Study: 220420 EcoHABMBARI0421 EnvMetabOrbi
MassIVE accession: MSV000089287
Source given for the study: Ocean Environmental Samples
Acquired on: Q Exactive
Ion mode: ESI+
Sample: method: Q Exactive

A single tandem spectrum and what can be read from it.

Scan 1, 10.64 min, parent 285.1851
83.0861, 47 (C6H11+); 93.0698, 47 (C7H9+); 95.0857, 58 (C7H11+); 109.1013, 81 (C8H13+); 123.1170, 53 (C9H15+); 155.0860, 52 (C12H11+); 157.1016, 43 (C12H13+); 159.1167, 46 (C12H15+); 169.1016, 81 (C13H13+); 171.1178, 54 (C13H15+); 173.0960, 54 (C12H13O+); 183.1172, 73 (C14H15+); 197.1326, 109 (C15H17+ (C4H8O2 lost)); 211.1481, 154 (C16H19+ (C3H6O2 lost)); 212.1568, 83 (C16H20+•); 225.1636, 55 (C17H21+ (C2H4O2 lost)); 229.1487, 69; 239.1797, 60 (C18H23+ (CH2O2 lost)); 240.2335, 99; 243.1745, 44 (C17H23O+ (C2H2O lost)); 267.1736, 63; 285.1854, 999 (C19H25O2+ (precursor))
Composition C19H25O2+; not identified further.
